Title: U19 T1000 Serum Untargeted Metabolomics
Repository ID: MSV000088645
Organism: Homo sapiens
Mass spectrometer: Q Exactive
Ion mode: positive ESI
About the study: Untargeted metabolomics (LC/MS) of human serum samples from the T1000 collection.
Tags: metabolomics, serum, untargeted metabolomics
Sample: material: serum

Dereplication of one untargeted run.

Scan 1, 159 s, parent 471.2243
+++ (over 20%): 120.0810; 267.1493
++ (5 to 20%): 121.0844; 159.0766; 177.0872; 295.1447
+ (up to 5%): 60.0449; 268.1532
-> Ion C24H31N4O6+, likely [M+H]+ of C24H30N4O6; structure open. (p = 0.99).
Peak assignments: 60.0449 C2H6NO+; 120.0810 C8H10N+; 159.0766 C6H11N2O3+; 177.0872 C6H13N2O4+; 267.1493 C17H19N2O+; 295.1447 C18H19N2O2+
Candidates for C24H30N4O6 [M+H]+, with the chance of each: CC(NC(=O)C(CO)NC(=O)C(Cc1ccccc1)NC(=O)C(N)Cc1ccccc1)C(=O)O (in silico), p=0.21; not listed, p=0.79

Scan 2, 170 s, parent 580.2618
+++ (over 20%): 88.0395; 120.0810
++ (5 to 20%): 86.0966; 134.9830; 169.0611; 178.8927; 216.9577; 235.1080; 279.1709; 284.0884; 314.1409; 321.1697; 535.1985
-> Ion C26H38N5O10+, likely [M+H]+ of C26H37N5O10; structure open. Likely class: Polypeptides. (p = 0.96).
Peak assignments: 86.0966 C5H12N+; 88.0395 C3H6NO2+; 120.0810 C8H10N+; 169.0611 C7H9N2O3+; 235.1080 C12H15N2O3+; 279.1709 C15H23N2O3+; 284.0884 C11H14N3O6+; 314.1409 C19H16N5+; 321.1697 C18H25O5+
Candidates for C26H37N5O10 [M+H]+, with the chance of each: CC(C)CC(NC(=O)C(Cc1ccccc1)NC(=O)C(CC(=O)O)NC(=O)CNC(=O)C(N)CCC(=O)O)C(=O)O (in silico), p=0.06; CCC(C)C(NC(=O)C(Cc1ccccc1)NC(=O)C(CC(=O)O)NC(=O)CNC(=O)C(N)CCC(=O)O)C(=O)O (in silico), p=0.04; not listed, p=0.90

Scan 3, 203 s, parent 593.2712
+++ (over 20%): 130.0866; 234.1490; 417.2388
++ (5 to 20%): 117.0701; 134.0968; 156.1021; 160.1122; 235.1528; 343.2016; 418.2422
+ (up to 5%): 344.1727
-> Ion C29H41N2O11+, likely [M+H]+ of C29H40N2O11; structure open. (p = 0.97).
Peak assignments: 117.0701 C9H9+; 130.0866 C6H12NO2+; 134.0968 C9H12N+; 156.1021 C8H14NO2+; 160.1122 C11H14N+; 234.1490 C14H20NO2+; 343.2016 C20H27N2O3+; 417.2388 C23H33N2O5+
Candidates for C29H40N2O11 [M+H]+, with the chance of each: CCOC(=O)C(CCc1ccccc1)NC(C)C(=O)N1C(C(=O)OC2OC(C(=O)O)C(O)C(O)C2O)CC2CCCC21, p=0.48; CCOC(=O)C(CCc1ccccc1)NC(C)C(=O)N1C2CCC(CC2)C1C(=O)OC1OC(C(=O)O)C(O)C(O)C1O (in silico), p=0.04; not listed, p=0.48

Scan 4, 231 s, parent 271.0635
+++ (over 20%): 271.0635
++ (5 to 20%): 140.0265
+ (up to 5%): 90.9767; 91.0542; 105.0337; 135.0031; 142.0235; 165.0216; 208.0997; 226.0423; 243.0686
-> Tentative: Nordiazepam (C15H11ClN2O, [M+H]+), O=C1CN=C(c2ccccc2)c2cc(Cl)ccc2N1, or a close isomer.
Peak assignments: 91.0542 C7H7+; 105.0337 C7H5O+; 140.0265 C7H7ClN+; 165.0216 C8H6ClN2+; 208.0997 C14H12N2+•; 226.0423 C14H9ClN+ (CH3NO lost); 243.0686 C14H12ClN2+ (CO lost); 271.0635 precursor

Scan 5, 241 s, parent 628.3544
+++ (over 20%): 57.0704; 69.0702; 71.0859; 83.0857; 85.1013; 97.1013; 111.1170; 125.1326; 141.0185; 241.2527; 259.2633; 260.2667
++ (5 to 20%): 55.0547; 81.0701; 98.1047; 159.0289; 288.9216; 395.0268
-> Ion C28H54NO14+, likely [M+NH4]+ of C28H50O14; structure open. Likely class: Fatty Acyls. (p = 0.97).
Peak assignments: 55.0547 C4H7+; 57.0704 C4H9+; 69.0702 C5H9+; 71.0859 C5H11+; 81.0701 C6H9+; 83.0857 C6H11+; 85.1013 C6H13+; 97.1013 C7H13+; 111.1170 C8H15+; 125.1326 C9H17+; 141.0185 C6H5O4+; 159.0289 C6H7O5+; 241.2527 C16H33O+; 259.2633 C16H35O2+

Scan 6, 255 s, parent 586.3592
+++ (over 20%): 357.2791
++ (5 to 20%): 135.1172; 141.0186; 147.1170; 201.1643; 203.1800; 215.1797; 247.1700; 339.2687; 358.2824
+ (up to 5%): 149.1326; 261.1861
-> Ion C30H52NO10+, likely [M+NH4]+ of C30H48O10; structure open. Likely class: Steroids and steroid derivatives. (p = 0.97).
Peak assignments: 135.1172 C10H15+; 141.0186 C6H5O4+; 147.1170 C11H15+; 149.1326 C11H17+; 201.1643 C15H21+; 203.1800 C15H23+; 215.1797 C16H23+; 247.1700 C16H23O2+; 261.1861 C17H25O2+; 357.2791 C24H37O2+
Candidates for C30H48O10 [M+NH4]+, with the chance of each: CC(CCC(=O)O)C1CCC2C3C(O)CC4CC(OC5OC(C(=O)O)C(O)C(O)C5O)CCC4(C)C3CCC12C, p=0.14; chenodeoxycholoyl-24-O-(beta-glucuronate), CC(CCC(=O)OC1OC(C(=O)O)C(O)C(O)C1O)C1CCC2C3C(O)CC4CC(O)CCC4(C)C3CCC12C, p=0.11; hyodeoxycholate 6-O-(beta-glucuronate), CC(CCC(=O)O)C1CCC2C3CC(OC4OC(C(=O)O)C(O)C(O)C4O)C4CC(O)CCC4(C)C3CCC12C, p=0.06; deoxycholic acid 3-glucuronide, CC(CCC(=O)O)C1CCC2C3CCC4CC(OC5OC(C(=O)O)C(O)C(O)C5O)CCC4(C)C3CC(O)C12C, p=0.05; not listed, p=0.64

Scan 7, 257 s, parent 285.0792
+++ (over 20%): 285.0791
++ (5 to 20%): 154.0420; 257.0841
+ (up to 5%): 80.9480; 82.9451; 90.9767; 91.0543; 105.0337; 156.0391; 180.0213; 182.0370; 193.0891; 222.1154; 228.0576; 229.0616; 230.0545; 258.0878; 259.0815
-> Ion C16H14ClN2O+, likely [M+H]+ of C16H13ClN2O; structure open. (p = 0.99).
Peak assignments: 91.0543 C7H7+; 105.0337 C7H5O+; 154.0420 C8H9ClN+; 180.0213 C9H7ClNO+; 182.0370 C9H9ClNO+; 193.0891 C14H11N+•; 222.1154 C15H14N2+•; 228.0576 C14H11ClN+ (C2H3NO lost); 257.0841 C15H14ClN2+ (CO lost); 285.0791 precursor

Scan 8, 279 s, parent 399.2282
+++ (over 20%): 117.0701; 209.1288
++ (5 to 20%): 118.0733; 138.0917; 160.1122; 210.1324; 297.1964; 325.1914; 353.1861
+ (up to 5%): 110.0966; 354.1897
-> Composition C23H31N2O4+; not identified further. (p = 0.99).
Peak assignments: 110.0966 C7H12N+; 117.0701 C9H9+; 138.0917 C8H12NO+; 160.1122 C11H14N+; 209.1288 C11H17N2O2+; 297.1964 C19H25N2O+; 325.1914 C20H25N2O2+ (C3H6O2 lost); 353.1861 C21H25N2O3+ (C2H6O lost)

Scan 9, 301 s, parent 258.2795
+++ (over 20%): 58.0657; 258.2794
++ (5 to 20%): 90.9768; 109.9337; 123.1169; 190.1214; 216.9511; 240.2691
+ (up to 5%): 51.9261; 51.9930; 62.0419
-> Composition C16H36NO+; not identified further. (p = 0.98).
Peak assignments: 58.0657 C3H8N+; 123.1169 C9H15+; 240.2691 C16H34N+ (H2O lost); 258.2794 precursor
Candidates for C16H35NO [M+H]+, with the chance of each: 1-(dimethylamino)tetradecan-3-ol, CCCCCCCCCCCC(O)CCN(C)C, p=0.11; not listed, p=0.89
